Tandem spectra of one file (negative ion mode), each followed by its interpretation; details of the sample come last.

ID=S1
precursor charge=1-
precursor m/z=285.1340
59.0140 (100) C2H3O2-
87.0087 (73) C3H3O3-
159.9726 (62)
267.1949 (95)
ID: Composition C14H21O6-; not identified further. Retention 3.8 min. Collision energy 30.

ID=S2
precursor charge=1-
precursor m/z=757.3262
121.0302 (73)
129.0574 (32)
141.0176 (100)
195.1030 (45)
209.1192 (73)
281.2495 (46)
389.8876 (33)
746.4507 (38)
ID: No confident match or formula. Retention 3.8 min. Collision energy 30.

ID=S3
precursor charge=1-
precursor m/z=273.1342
57.0347 (24) C3H5O-
59.0138 (68) C2H3O2-
78.1063 (16)
87.0088 (26) C3H3O3-
169.0871 (14) C9H13O3-
213.0763 (100) C10H13O5- (C3H8O lost)
273.1349 (70) precursor
ID: Composition C13H21O6-; not identified further. Retention 3.8 min. Collision energy 30.

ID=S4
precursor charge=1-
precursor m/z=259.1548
56.0703 (14)
57.0346 (15) C3H5O-
59.0139 (57) C2H3O2-
87.0084 (100) C3H3O3-
99.0450 (29) C5H7O2-
113.0604 (18) C6H9O2-
169.0425 (15)
225.8252 (12)
259.1557 (37) precursor
ID: Composition C13H23O5-; not identified further. Retention 3.8 min. Collision energy 30.

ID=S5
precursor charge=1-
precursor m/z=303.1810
59.0138 (100) C2H3O2-
73.0294 (22) C3H5O2-
109.1236 (20)
158.0292 (18)
ID: Composition C15H27O6-; not identified further. Retention 3.8 min. Collision energy 30.

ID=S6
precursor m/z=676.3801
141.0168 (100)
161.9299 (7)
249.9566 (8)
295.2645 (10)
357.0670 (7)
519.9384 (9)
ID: Unknown. Retention 3.8 min. Collision energy 30.

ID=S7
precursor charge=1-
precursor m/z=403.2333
59.0139 (100) C2H3O2-
75.0403 (22)
87.0088 (22) C3H3O3-
97.0662 (21) C6H9O-
ID: Composition C20H35O8-; not identified further. Retention 3.8 min. Collision energy 30.

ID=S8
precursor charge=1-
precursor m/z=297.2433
57.0346 (1) C3H5O-
59.0138 (2) C2H3O2-
71.0502 (1) C4H7O-
73.0294 (1) C3H5O2-
83.0499 (1) C5H7O-
87.0089 (1) C3H3O3-
97.0657 (1) C6H9O-
121.0293 (1)
127.0400 (1) C6H7O3-
215.0926 (1)
225.2224 (1) C15H29O- (C3H4O2 lost)
253.1810 (1) C15H25O3- (C3H8 lost)
253.2182 (1)
253.2532 (6) C17H33O- (CO2 lost)
279.1961 (1)
279.2333 (1) C18H31O2- (H2O lost)
297.2434 (100) precursor
ID: Composition C18H33O3-; not identified further. Retention 3.8 min. Collision energy 30.

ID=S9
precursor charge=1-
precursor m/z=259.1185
57.0344 (16) C3H5O-
59.0139 (39) C2H3O2-
87.0086 (83) C3H3O3-
99.0453 (15) C5H7O2-
101.0247 (12) C4H5O3-
111.0816 (12) C7H11O-
143.0711 (15) C7H11O3-
177.1481 (11)
259.1194 (100) precursor
ID: Composition C12H19O6-; not identified further. Retention 3.8 min. Collision energy 30.

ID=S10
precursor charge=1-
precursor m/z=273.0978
59.0139 (79) C2H3O2-
87.0086 (41) C3H3O3-
119.0802 (22)
143.0721 (27) C7H11O3-
169.0869 (34) C9H13O3-
213.0771 (100) C10H13O5- (C2H4O2 lost)
273.0974 (86) precursor
ID: Composition C12H17O7-; not identified further. Retention 3.8 min. Collision energy 30.

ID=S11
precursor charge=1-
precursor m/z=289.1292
59.0138 (100) C2H3O2-
87.0086 (15) C3H3O3-
95.0501 (10) C6H7O-
99.0452 (11) C5H7O2-
108.9648 (10)
113.0608 (12) C6H9O2-
120.9429 (12)
289.1283 (20) precursor
ID: Composition C13H21O7-; not identified further. Retention 3.8 min. Collision energy 30.

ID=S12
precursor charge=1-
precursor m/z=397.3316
59.0139 (24) C2H3O2-
97.0663 (15) C6H9O-
339.2909 (30) C21H39O3- (C3H6O lost)
397.3302 (100) precursor
ID: Composition C24H45O4-; not identified further. Retention 3.8 min. Collision energy 30.

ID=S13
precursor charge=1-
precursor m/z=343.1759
59.0138 (100) C2H3O2-
74.9423 (15)
87.0089 (16) C3H3O3-
99.0457 (15) C5H7O2-
ID: Composition C17H27O7-; not identified further. Retention 3.8 min. Collision energy 30.

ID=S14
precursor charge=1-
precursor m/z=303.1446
59.0137 (100) C2H3O2-
73.0294 (28) C3H5O2-
87.0087 (30) C3H3O3-
139.9182 (22)
185.0818 (23) C9H13O4-
ID: Composition C14H23O7-; not identified further. Retention 3.8 min. Collision energy 30.

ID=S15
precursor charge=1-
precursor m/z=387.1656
59.0137 (100) C2H3O2-
87.0089 (26) C3H3O3-
104.1350 (17)
ID: Composition C18H27O9-; not identified further. Retention 3.9 min. Collision energy 30.

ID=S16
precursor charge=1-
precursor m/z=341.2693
59.0139 (100) C2H3O2-
77.9708 (11)
87.0089 (16) C3H3O3-
281.2486 (94) C18H33O2- (C2H4O2 lost)
299.2575 (61)
341.2687 (20) precursor
ID: Composition C20H37O4-; not identified further. Retention 3.9 min. Collision energy 30.

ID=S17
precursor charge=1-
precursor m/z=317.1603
57.0347 (25) C3H5O-
59.0138 (100) C2H3O2-
73.9187 (16)
87.0087 (31) C3H3O3-
87.0459 (15) C4H7O2-
99.0452 (83) C5H7O2-
221.1038 (17) C9H17O6- (C6H8O lost)
315.3295 (17)
317.1592 (32) precursor
ID: Composition C15H25O7-; not identified further. Retention 3.9 min. Collision energy 30.

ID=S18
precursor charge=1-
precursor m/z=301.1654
59.0138 (100) C2H3O2-
87.0088 (21) C3H3O3-
301.1692 (37)
ID: Composition C15H25O6-; not identified further. Retention 3.9 min. Collision energy 30.

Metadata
Instrument: Thermo Orbitrap ID-X Tribrid
This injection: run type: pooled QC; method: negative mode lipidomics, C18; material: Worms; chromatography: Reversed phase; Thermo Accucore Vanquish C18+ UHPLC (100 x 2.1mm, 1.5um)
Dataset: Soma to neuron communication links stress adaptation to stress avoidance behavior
